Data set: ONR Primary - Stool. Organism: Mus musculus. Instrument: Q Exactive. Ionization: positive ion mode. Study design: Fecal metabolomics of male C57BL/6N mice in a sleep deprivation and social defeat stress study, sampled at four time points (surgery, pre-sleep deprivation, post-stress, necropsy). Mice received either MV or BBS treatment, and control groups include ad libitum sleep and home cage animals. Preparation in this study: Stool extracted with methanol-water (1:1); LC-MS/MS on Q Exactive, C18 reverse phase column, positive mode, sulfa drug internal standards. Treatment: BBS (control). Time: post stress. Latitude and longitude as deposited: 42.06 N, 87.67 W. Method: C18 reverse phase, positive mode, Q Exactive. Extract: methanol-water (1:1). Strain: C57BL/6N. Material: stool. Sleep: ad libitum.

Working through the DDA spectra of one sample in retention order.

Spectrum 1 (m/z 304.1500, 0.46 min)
Strong, over 50%: 84.0810 [C5H10N+]; 86.0966 [C5H12N+]; 110.0714 [C5H8N3+]; 143.1180 [C7H15N2O+]. Medium, 15 to 50%: 70.0655 [C4H8N+]; 72.0811 [C4H10N+]; 116.0707 [C5H10NO2+]; 128.0707 [C6H10NO2+]; 129.1023 [C6H13N2O+]; 130.0865 [C6H12NO2+]; 185.0925 [C8H13N2O3+]; 287.1393. Weak, up to 15%: 56.0501 [C3H6N+]; 60.0813 [C3H10N+]; 75.0556 [C2H7N2O+]; 82.0654 [C5H8N+]; 84.0445 [C4H6NO+]; 88.0395 [C3H6NO2+]; 98.0966 [C6H12N+]; 102.0551 [C4H8NO2+]; 114.0553 [C5H8NO2+]; 118.0863 [C5H12NO2+]; 120.0807 [C8H10N+]; 142.0866 [C7H12NO2+]; 156.0777 [C6H10N3O2+]; 171.1132 [C8H15N2O2+]; 258.1228; 286.1665.
Assignment: Likely formula C12H21N3O6 ([M+H]+, ion C12H22N3O6+).

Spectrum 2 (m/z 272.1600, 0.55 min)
Strong, over 50%: 70.0655 [C4H8N+]; 86.0966 [C5H12N+]. Medium, 15 to 50%: 72.0811 [C4H10N+]; 84.0810 [C5H10N+]; 116.0706 [C5H10NO2+]; 130.0499 [C5H8NO3+]; 143.1178 [C7H15N2O+]; 175.1186; 187.0716 [C7H11N2O4+ loss of C5H11N]; 215.1393 [C10H19N2O3+ loss of C2H3NO]; 272.1584 [C12H22N3O4+ precursor]. Weak, up to 15%: 84.0446 [C4H6NO+]; 85.0286 [C4H5O2+]; 98.0597 [C5H8NO+]; 110.0714 [C5H8N3+]; 112.0757 [C6H10NO+]; 123.0552 [C6H7N2O+]; 127.0868 [C6H11N2O+]; 128.0707 [C6H10NO2+]; 128.1071 [C7H14NO+]; 130.0862 [C6H12NO2+]; 133.0323; 153.0663 [C7H9N2O2+]; 155.0810 [C7H11N2O2+]; 171.0766 [C7H11N2O3+]; 173.0924 [C7H13N2O3+ loss of C5H9NO]; 212.0923 [C10H14NO4+ loss of C2H8N2]; 255.1342 [C12H19N2O4+ loss of NH3].
Assignment: Tentative composition C12H22N3O4+.

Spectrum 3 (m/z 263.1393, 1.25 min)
Strong, over 50%: 70.0654 [C4H8N+]. Medium, 15 to 50%: 86.0965 [C5H12N+]; 263.1390 [C14H19N2O3+ precursor]. Weak, up to 15%: 84.0814; 146.0602; 156.0818 [C11H10N+]; 160.0758 [C10H10NO+]; 181.0022; 188.0704; 202.0863 [C12H12NO2+ loss of C2H7NO]; 216.1595; 246.0767.
Assignment: Likely formula C14H18N2O3 ([M+H]+, ion C14H19N2O3+).
Possible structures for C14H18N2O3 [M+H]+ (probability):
  39% Prolylyphenylalanine, O=C(O)C(Cc1ccccc1)NC(=O)C1CCCN1
  61% something else

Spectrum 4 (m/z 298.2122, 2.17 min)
Strong, over 50%: 110.0713 [C5H8N3+]; 298.2119 [C15H28N3O3+ precursor]. Medium, 15 to 50%: 84.0809 [C5H10N+]; 156.0768 [C6H10N3O2+]. Weak, up to 15%: 56.0501 [C3H6N+]; 70.0656 [C4H8N+]; 72.0810 [C4H10N+]; 74.0733; 83.9258; 95.0601 [C5H7N2+]; 120.0810 [C8H10N+]; 156.9262; 251.2513; 252.2073 [C14H26N3O+ loss of CH2O2]; 281.0921; 281.1495.
Assignment: The ion is C15H28N3O3+.

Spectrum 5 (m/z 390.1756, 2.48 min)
Strong, over 50%: 158.0449 [C6H8NO4+]; 186.0396 [C7H8NO5+]; 204.0499 [C7H10NO6+]. Medium, 15 to 50%: 70.0655 [C4H8N+]; 84.0446 [C4H6NO+]; 84.0810 [C5H10N+]; 86.0967 [C5H12N+]; 114.0551 [C5H8NO2+]; 156.0657 [C7H10NO3+]; 344.1701 [C16H26NO7+ loss of CH2O2]. Weak, up to 15%: 68.0497 [C4H6N+]; 72.0811 [C4H10N+]; 85.0651 [C5H9O+]; 110.0602 [C6H8NO+]; 112.0394 [C5H6NO2+]; 120.0810 [C8H10N+]; 125.0960 [C8H13O+]; 128.0706 [C6H10NO2+]; 130.0859 [C6H12NO2+]; 147.1136; 159.8876; 170.0591; 280.1541 [C15H22NO4+].
Assignment: Tentative composition C17H28NO9+.

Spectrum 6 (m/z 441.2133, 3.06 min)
Strong, over 50%: 98.0601 [C5H8NO+]; 441.2128 [C23H29N4O5+ precursor]. Medium, 15 to 50%: 97.0761 [C5H9N2+]; 157.1085 [C6H13N4O+]; 225.0911 [C15H13O2+]; 267.1013 [C17H15O3+]; 285.1114 [C17H17O4+]. Weak, up to 15%: 55.0547 [C4H7+]; 70.0654 [C4H8N+]; 72.0810 [C4H10N+]; 84.0808 [C5H10N+]; 86.0965 [C5H12N+]; 107.0491; 114.1025 [C5H12N3+]; 115.0866 [C5H11N2O+]; 130.1227 [C7H16NO+]; 131.1292 [C5H15N4+]; 140.0817 [C6H10N3O+]; 173.0596 [C11H9O2+]; 176.1067 [C11H14NO+]; 223.0750 [C15H11O2+]; 229.1554 [C11H21N2O3+]; 311.0897; 424.1875 [C23H26N3O5+ loss of NH3].
Assignment: Likely formula C23H28N4O5 ([M+H]+, ion C23H29N4O5+).
Possible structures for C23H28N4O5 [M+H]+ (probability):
  13% N=C(N)NCCCCNC(=O)C1c2cc(CCC(=O)O)ccc2OC1c1ccc(O)cc1 (in silico)
  3% N=C(N)NCCCCNC(=O)C1C(c2ccc(O)cc2)C(C(=O)O)C1c1ccc(O)cc1 (in silico)
  84% something else

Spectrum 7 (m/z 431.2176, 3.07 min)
Strong, over 50%: 72.0811 [C4H10N+]; 236.1280 [C13H18NO3+]; 250.1437 [C14H20NO3+]; 253.1545 [C13H21N2O3+]. Medium, 15 to 50%: 70.0654 [C4H8N+]; 84.0809 [C5H10N+]; 123.0442 [C7H7O2+]; 130.0863 [C6H12NO2+]; 137.0596 [C8H9O2+]; 165.0547 [C9H9O3+]; 267.1702 [C14H23N2O3+]; 431.2141 [C23H31N2O6+ precursor]. Weak, up to 15%: 86.0964 [C5H12N+]; 107.0491; 110.0713; 173.1293; 179.0701 [C10H11O3+]; 223.1849; 268.1739; 307.9568; 331.1094; 426.8798.
Assignment: Likely formula C23H30N2O6 ([M+H]+, ion C23H31N2O6+). Class: Phenols.
Possible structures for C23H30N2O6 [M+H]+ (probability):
  20% COc1cc(CCC(=O)NCCCCNC(=O)CCc2ccc(O)c(O)c2)ccc1O (in silico)
  3% COc1ccc(CCC(=O)NCCCCNC(=O)CCc2ccc(O)c(O)c2)cc1O (in silico)
  77% something else

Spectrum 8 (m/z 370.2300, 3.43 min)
Strong, over 50%: 370.2281 [C22H29FN3O+ precursor]. Weak, up to 15%: 70.0654 [C4H8N+]; 81.0701 [C6H9+]; 84.0810 [C5H10N+]; 95.0856 [C7H11+]; 105.0699 [C8H9+]; 107.0855 [C8H11+]; 109.1008 [C8H13+]; 110.0712 [C5H8N3+]; 119.0852 [C9H11+]; 121.1011 [C9H13+]; 133.0319 [C8H4FN+•]; 159.1163 [C12H15+]; 251.1799; 279.1573; 311.1244; 351.2135; 352.2178 [C22H27FN3+ loss of H2O]; 353.2473.
Assignment: Formula C22H28FN3O ([M+H]+), rings plus double bonds: 10. No structure assigned.

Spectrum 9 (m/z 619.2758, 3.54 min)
Strong, over 50%: 140.0706 [C7H10NO2+]; 148.0755 [C9H10NO+]; 287.1389 [C16H19N2O3+]; 289.1548 [C16H21N2O3+]. Medium, 15 to 50%: 122.0601 [C7H8NO+]. Weak, up to 15%: 50.9676; 52.9555; 70.0656 [C4H8N+]; 84.0807 [C5H10N+]; 86.0965 [C5H12N+]; 116.0707 [C5H10NO2+]; 120.0809 [C8H10N+]; 128.0712 [C6H10NO2+]; 146.0591; 170.1900 [C11H24N+]; 229.1338 [C14H17N2O+]; 299.1405 [C17H19N2O3+]; 305.1511; 434.2086 [C25H28N3O4+]; 435.2166.
Assignment: Likely formula C33H38N4O8 ([M+H]+, ion C33H39N4O8+). Class: Tetrapyrroles and derivatives.
Possible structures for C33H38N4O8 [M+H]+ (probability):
  19% C=CC1=C(C)C(Cc2[nH]c(C3c4[nH]c(CC5NC(=O)C(C)=C5CCO)c(C)c4C(=O)C3C(=O)O)c(CCC(=O)O)c2C)NC1=O (in silico)
  81% something else

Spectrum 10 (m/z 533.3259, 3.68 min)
Strong, over 50%: 462.2672 [C26H40NO4S+ loss of H9NO3]. Medium, 15 to 50%: 110.0718; 126.0225 [C2H8NO3S+]; 227.1447; 337.2496; 480.2782 [C26H42NO5S+ loss of 2 H2O + NH3]. Weak, up to 15%: 70.0654; 84.0811; 86.0968; 105.0697; 124.0753; 135.9963; 159.1158; 199.1498; 208.0647 [C7H14NO4S+]; 209.1335 [C16H17+]; 237.1931; 258.8891; 264.7162; 269.1909; 311.2226; 319.2437; 404.2917; 463.2706; 501.0661; 514.2508; 522.7787; 531.3819.
Assignment: C26H45NO7S, [M+NH4]+: Taurocholic acid or an isomer (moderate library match). CC(CCC(=O)NCCS(=O)(=O)O)C1CCC2C3C(O)CC4CC(O)CCC4(C)C3CC(O)C12C. Class: Steroids and steroid derivatives.

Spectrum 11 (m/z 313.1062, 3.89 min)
Strong, over 50%: 253.0857 [C8H17N2O5S+ loss of C2H4O2]; 313.1065 [C10H21N2O7S+ precursor]. Medium, 15 to 50%: 211.0751 [C6H15N2O4S+]. Weak, up to 15%: 67.0545; 81.0700; 84.0810 [C5H10N+]; 95.0854 [C7H11+]; 107.0492; 107.0853 [C8H11+]; 109.1010; 119.0856; 130.0861 [C6H12NO2+]; 225.0912; 254.0882; 267.2068.
Assignment: C10H21N2O7S+ fits the precursor and fragments; [M+H]+ of C10H20N2O7S. Structure not assigned.

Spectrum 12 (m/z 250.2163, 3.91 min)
Strong, over 50%: 250.2163 [C16H28NO+ precursor]. Weak, up to 15%: 67.0544 [C5H7+]; 69.0702 [C5H9+]; 79.0543 [C6H7+]; 81.0698 [C6H9+]; 93.0698 [C7H9+]; 95.0490 [C6H7O+]; 95.0855 [C7H11+]; 105.0697 [C8H9+]; 107.0853 [C8H11+]; 109.1011 [C8H13+]; 119.0853 [C9H11+]; 121.1012 [C9H13+]; 131.0856 [C10H11+]; 135.1165 [C10H15+]; 137.0959 [C9H13O+]; 140.9060; 145.1020; 147.1165 [C11H15+]; 149.0586; 187.1124; 189.1651; 206.1904 [C14H24N+ loss of C2H4O]; 231.1735.
Assignment: The ion is C16H28NO+.

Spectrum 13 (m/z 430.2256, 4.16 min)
Strong, over 50%: 118.0863 [C5H12NO2+]. Medium, 15 to 50%: 114.0373 [C5H8NS+]; 144.1020 [C7H14NO2+]; 160.0427 [C6H10NO2S+]; 244.0994 [C11H18NO3S+]; 258.1151 [C12H20NO3S+]. Weak, up to 15%: 67.0547 [C5H7+]; 81.0701 [C6H9+]; 83.0856 [C6H11+]; 84.0808 [C5H10N+]; 93.0699 [C7H9+]; 95.0856 [C7H11+]; 99.0804 [C6H11O+]; 107.0857 [C8H11+]; 109.1013 [C8H13+]; 119.0853 [C9H11+]; 121.1015 [C9H13+]; 126.0915 [C7H12NO+]; 146.0273 [C5H8NO2S+]; 147.1163 [C11H15+]; 159.1173 [C12H15+]; 171.1167 [C13H15+]; 193.1216 [C12H17O2+]; 270.1158 [C13H20NO3S+]; 291.1954 [C18H27O3+]; 316.1224 [C14H22NO5S+]; 316.2111 [C16H30NO5+]; 412.2130.
Assignment: Tentative composition C21H36NO6S+.

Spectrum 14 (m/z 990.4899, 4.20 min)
Strong, over 50%: 353.2471 [C24H33O2+]; 371.2585 [C24H35O3+]; 424.3056. Weak, up to 15%: 57.0178; 59.9737; 177.0419; 340.2599; 351.1544; 381.4172; 389.2670; 406.2926; 464.4702.
Assignment: The ion is C48H80NO16S2+. Class: Steroids and steroid derivatives. This ion alone may not settle the call.

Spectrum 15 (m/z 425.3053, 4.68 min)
Strong, over 50%: 81.0701 [C6H9+]; 95.0856 [C7H11+]; 107.0857 [C8H11+]; 109.1014 [C8H13+]; 119.0856 [C9H11+]; 121.1013 [C9H13+]; 133.1011 [C10H13+]; 147.1169 [C11H15+]; 159.1171 [C12H15+]; 161.1326 [C12H17+]; 173.1325 [C13H17+]; 187.1483 [C14H19+]; 407.2926; 425.3014 [C28H41O3+ precursor]. Medium, 15 to 50%: 93.0700 [C7H9+]; 105.0700 [C8H9+]; 111.0804; 131.0857 [C10H11+]; 135.1171 [C10H15+]; 145.1013 [C11H13+]; 149.1327 [C11H17+]; 163.1483 [C12H19+]; 171.1173 [C13H15+]; 175.1484 [C13H19+]; 185.1328; 189.1640 [C14H21+]; 191.1427; 201.1646.
Assignment: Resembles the [M+H]+ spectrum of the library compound (CC1(C(=O)O)CCC2(C)CCC3(C)C(=C2C1)CC(=O)C1C2(C)CCC(=O)C(C)(C)C2CCC13C, m/z 469.3312); the precursor differs by -C2H4O. 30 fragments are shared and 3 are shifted. That gives C28H40O3 ([M+H]+). Treat the relationship as a lead only.

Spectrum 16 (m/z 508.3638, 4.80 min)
Strong, over 50%: 72.0811 [C4H10N+]; 118.0863 [C5H12NO2+]. Weak, up to 15%: 67.0546 [C5H7+]; 81.0703 [C6H9+]; 83.0859 [C6H11+]; 84.0810 [C5H10N+]; 93.0700 [C7H9+]; 95.0857 [C7H11+]; 107.0855 [C8H11+]; 109.1013 [C8H13+]; 116.0713 [C5H10NO2+]; 147.1170 [C11H15+]; 153.0880; 159.1168 [C12H15+]; 245.2269; 290.2121 [C18H28NO2+]; 355.2635; 446.7085.
Assignment: Likely formula C29H49NO6 ([M+H]+, ion C29H50NO6+).
Possible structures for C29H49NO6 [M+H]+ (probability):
  14% CC(C)C(NC1CCC2(C)C(C1)CC(O)C1C2CC(O)C2(C)C(C(C)CCC(=O)O)CCC12)C(=O)O (in silico)
  86% something else

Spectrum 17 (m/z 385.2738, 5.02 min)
Strong, over 50%: 367.2636 [C25H35O2+ loss of H2O]; 385.2741 [C25H37O3+ precursor]. Weak, up to 15%: 81.0700 [C6H9+]; 93.0698 [C7H9+]; 95.0858 [C7H11+]; 101.0600 [C5H9O2+]; 107.0859 [C8H11+]; 109.1012 [C8H13+]; 119.0855 [C9H11+]; 121.1011 [C9H13+]; 123.1165; 133.1013 [C10H13+]; 145.1017 [C11H13+]; 147.1169 [C11H15+]; 157.1014 [C12H13+]; 159.1168 [C12H15+]; 161.1324 [C12H17+]; 173.1327 [C13H17+]; 185.1326 [C14H17+]; 199.1491 [C15H19+]; 211.1481 [C16H19+]; 227.1431 [C16H19O+]; 245.1537 [C16H21O2+]; 247.1707; 251.1788; 266.2019; 267.2098 [C20H27+]; 368.2679.
Assignment: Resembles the [M+H-2H2O]+ spectrum of cholic acid (CC(CCC(=O)O)C1CCC2C3C(O)CC4CC(O)CCC4(C)C3CC(O)C12C, m/z 373.2737); the precursor differs by +C. 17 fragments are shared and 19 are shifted. That gives C25H37O3+. The formula is firmer than the structure.

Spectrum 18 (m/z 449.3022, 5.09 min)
Strong, over 50%: 271.2053 [C19H27O+]; 289.2161 [C19H29O2+]; 449.3074 [C30H41O3+ precursor]. Medium, 15 to 50%: 81.0702 [C6H9+]; 93.0702 [C7H9+]; 95.0856 [C7H11+]; 107.0855 [C8H11+]; 109.1013 [C8H13+]; 119.0855 [C9H11+]; 121.1014 [C9H13+]; 131.0860 [C10H11+]; 133.1011 [C10H13+]; 145.1012 [C11H13+]; 147.1172 [C11H15+]; 157.1013 [C12H13+]; 159.1174 [C12H15+]; 171.1170 [C13H15+]; 173.1326 [C13H17+]; 185.1323 [C14H17+]; 187.1484 [C14H19+]; 199.1483 [C15H19+]; 201.1635 [C15H21+]; 253.1950 [C19H25+]; 431.3090. Weak, up to 15%: 67.0547 [C5H7+]; 69.0702 [C5H9+]; 197.1328 [C15H17+]; 229.1592 [C16H21O+].
Assignment: The ion is C30H41O3+.

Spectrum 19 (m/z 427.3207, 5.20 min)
Strong, over 50%: 95.0857 [C7H11+]; 109.1012 [C8H13+]; 149.0963 [C10H13O+]; 427.3168 [C28H43O3+ precursor]. Medium, 15 to 50%: 69.0703 [C5H9+]; 81.0699 [C6H9+]; 93.0699 [C7H9+]; 107.0858 [C8H11+]; 119.0854 [C9H11+]; 121.1012 [C9H13+]; 123.1169 [C9H15+]; 133.1012 [C10H13+]; 135.1169 [C10H15+]; 145.1012 [C11H13+]; 147.1167 [C11H15+]; 159.1169 [C12H15+]; 161.1326 [C12H17+]; 173.1325 [C13H17+]; 189.1643 [C14H21+]; 409.3076. Weak, up to 15%: 105.0701 [C8H9+]; 135.0806 [C9H11O+]; 149.1325 [C11H17+]; 157.1019 [C12H13+]; 171.1171 [C13H15+]; 197.1322 [C15H17+]; 213.1640; 253.1955.
Assignment: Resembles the [M+H]+ spectrum of a known compound (CC1(C(=O)O)CCC2(C)CCC3(C)C(=C2C1)CC(=O)C1C2(C)CCC(=O)C(C)(C)C2CCC13C, m/z 469.3312); the precursor differs by -C2H2O. 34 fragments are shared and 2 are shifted. Likely C28H42O3, observed as [M+H]+. The link is tentative.

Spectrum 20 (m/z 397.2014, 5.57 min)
Strong, over 50%: 119.0857 [C9H11+]. Weak, up to 15%: 67.0547; 81.0701 [C6H9+]; 93.0700 [C7H9+]; 95.0856 [C7H11+]; 107.0856 [C8H11+]; 109.1012 [C8H13+]; 120.0889; 121.1012 [C9H13+]; 135.1171; 145.1012 [C11H13+]; 147.1167; 159.1168 [C12H15+]; 161.1324; 255.2118.
Assignment: The ion is C24H29O5+.

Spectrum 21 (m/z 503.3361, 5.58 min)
Strong, over 50%: 203.1794 [C15H23+]. Medium, 15 to 50%: 69.0703 [C5H9+]; 79.0548 [C6H7+]; 93.0701 [C7H9+]; 95.0854 [C7H11+]; 109.1014 [C8H13+]; 119.0856 [C9H11+]; 145.1013 [C11H13+]; 159.1170 [C12H15+]; 161.1328 [C12H17+]; 173.1325 [C13H17+]; 191.1427 [C13H19O+]; 457.3337. Weak, up to 15%: 57.9838; 67.0546 [C5H7+]; 81.0703 [C6H9+]; 91.0546 [C7H7+]; 96.8844; 99.0808 [C6H11O+]; 121.1013 [C9H13+]; 131.0862 [C10H11+]; 133.1016 [C10H13+]; 147.1171 [C11H15+]; 187.1484 [C14H19+]; 201.1641 [C15H21+]; 219.8415; 263.1649 [C16H23O3+].
Assignment: The ion is C30H47O6+.

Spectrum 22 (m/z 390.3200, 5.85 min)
Strong, over 50%: 86.0603 [C4H8NO+]; 132.0656 [C5H10NO3+]; 390.3228 [C21H44NO5+ precursor]. Medium, 15 to 50%: 88.0757 [C4H10NO+]; 326.3069 [C20H40NO2+ loss of CH2O2 + H2O]; 372.3118 [C21H42NO4+ loss of H2O]. Weak, up to 15%: 51.9683; 58.0656 [C3H8N+]; 69.0702 [C5H9+]; 70.0657 [C4H8N+]; 74.0604 [C3H8NO+]; 78.0174; 81.0701 [C6H9+]; 90.0552 [C3H8NO2+]; 93.0699; 95.0856 [C7H11+]; 97.1013 [C7H13+]; 102.0551 [C4H8NO2+]; 107.0849 [C8H11+]; 109.1013 [C8H13+]; 110.0600 [C6H8NO+]; 121.1014 [C9H13+]; 133.1012 [C10H13+]; 173.1323 [C13H17+]; 199.1476 [C15H19+]; 211.1494; 213.1639 [C16H21+]; 344.3163 [C20H42NO3+ loss of CH2O2].
Assignment: Likely formula C21H43NO5 ([M+H]+, ion C21H44NO5+).
